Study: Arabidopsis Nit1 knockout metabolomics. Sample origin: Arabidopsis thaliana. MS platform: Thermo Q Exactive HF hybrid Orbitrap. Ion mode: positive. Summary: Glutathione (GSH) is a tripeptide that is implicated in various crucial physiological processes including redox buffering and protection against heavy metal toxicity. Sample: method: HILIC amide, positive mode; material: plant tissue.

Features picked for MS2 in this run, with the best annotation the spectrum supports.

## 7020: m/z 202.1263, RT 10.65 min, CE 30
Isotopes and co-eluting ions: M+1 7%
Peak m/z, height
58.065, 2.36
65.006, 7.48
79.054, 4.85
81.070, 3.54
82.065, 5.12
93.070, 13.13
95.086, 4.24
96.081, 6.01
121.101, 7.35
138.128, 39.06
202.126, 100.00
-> [M+H]+, C10H19NOS, CS(=O)CCCCCCCCC#N, 9-methanesulfinylnonanenitrile [level 2].
Assigned peaks: 79.054: C6H7+; 81.070: C6H9+; 82.065: C5H8N+; 93.070: C7H9+; 95.086: C7H11+; 96.081: C6H10N+; 121.101: C9H13+; 138.128: C9H16N+; 202.126: precursor

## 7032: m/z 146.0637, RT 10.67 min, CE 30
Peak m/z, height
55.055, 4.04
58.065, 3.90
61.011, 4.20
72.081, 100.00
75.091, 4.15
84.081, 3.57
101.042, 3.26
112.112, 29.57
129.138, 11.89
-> C6H12NOS+; most likely C6H11NOS as [M+H]+. No structure assigned. Confidence 0.91.
Possible structures for C6H11NOS [M+H]+ (probability): 2-propan-2-yl-1,3-thiazolidin-4-one, CC(C)C1NC(=O)CS1 (0.12); 6,6-dimethylthiomorpholin-3-one, CC1(C)CNC(=O)CS1 (0.05); 2-propyl-1,3-thiazolidin-4-one, CCCC1NC(=O)CS1 (0.04); other (0.79)
Assigned peaks: 55.055: C4H7+; 61.011: C2H5S+; 72.081: C4H10N+

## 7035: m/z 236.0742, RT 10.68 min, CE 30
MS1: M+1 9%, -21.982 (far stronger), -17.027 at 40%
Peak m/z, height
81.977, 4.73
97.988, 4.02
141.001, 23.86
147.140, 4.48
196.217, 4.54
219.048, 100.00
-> Composition C12H14NO2S+; not identified further. Confidence 0.97.
Assigned peaks: 141.001: C6H5O2S+; 219.048: C12H11O2S+

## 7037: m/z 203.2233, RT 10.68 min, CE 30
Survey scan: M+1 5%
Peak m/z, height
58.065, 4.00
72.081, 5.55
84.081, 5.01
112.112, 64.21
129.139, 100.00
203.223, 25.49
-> [M+H]+ of Spermine (C10H26N4); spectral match. NCCCNCCCCNCCCN Regioisomers cannot be ruled out by MS2.
Assigned peaks: 58.065: C3H8N+; 72.081: C4H10N+; 84.081: C5H10N+; 129.139: C7H17N2+; 203.223: precursor

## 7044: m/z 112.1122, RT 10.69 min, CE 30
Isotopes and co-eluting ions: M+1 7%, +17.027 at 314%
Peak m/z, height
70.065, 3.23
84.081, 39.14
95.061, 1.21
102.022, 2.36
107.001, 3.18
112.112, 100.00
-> Composition C7H14N+; not identified further. Possibly formed in the source. Confidence 1.00.
Assigned peaks: 70.065: C4H8N+; 84.081: C5H10N+; 112.112: precursor

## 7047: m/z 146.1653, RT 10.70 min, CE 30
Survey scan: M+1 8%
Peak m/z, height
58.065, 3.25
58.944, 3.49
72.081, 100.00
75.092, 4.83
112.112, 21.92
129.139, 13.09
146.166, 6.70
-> Putatively spermidine (C7H19N3, [M+H]+): NCCCCNCCCN.
Assigned peaks: 58.065: C3H8N+; 72.081: C4H10N+; 75.092: C3H11N2+; 129.139: C7H17N2+; 146.166: precursor

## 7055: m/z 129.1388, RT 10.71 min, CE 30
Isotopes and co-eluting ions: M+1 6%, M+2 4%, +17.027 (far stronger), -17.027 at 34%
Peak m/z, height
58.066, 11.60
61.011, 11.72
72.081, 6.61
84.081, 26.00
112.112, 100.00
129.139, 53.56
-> Composition C7H17N2+; not identified further. Likely class: Organonitrogen compounds. Possibly formed in the source. Confidence 1.00.
Assigned peaks: 58.066: C3H8N+; 72.081: C4H10N+; 84.081: C5H10N+; 112.112: C7H14N+; 129.139: precursor

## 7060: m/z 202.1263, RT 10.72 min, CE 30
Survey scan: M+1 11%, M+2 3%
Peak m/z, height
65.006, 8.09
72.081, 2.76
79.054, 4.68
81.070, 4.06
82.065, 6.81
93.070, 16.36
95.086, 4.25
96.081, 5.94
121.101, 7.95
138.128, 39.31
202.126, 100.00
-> Level 2: 9-methanesulfinylnonanenitrile | C10H19NOS | [M+H]+ | C(CCCCC#N)CCCS(C)=O Regioisomers cannot be ruled out by MS2.
Assigned peaks: 79.054: C6H7+; 81.070: C6H9+; 82.065: C5H8N+; 93.070: C7H9+; 95.086: C7H11+; 96.081: C6H10N+; 121.101: C9H13+; 138.128: C9H16N+; 202.126: precursor
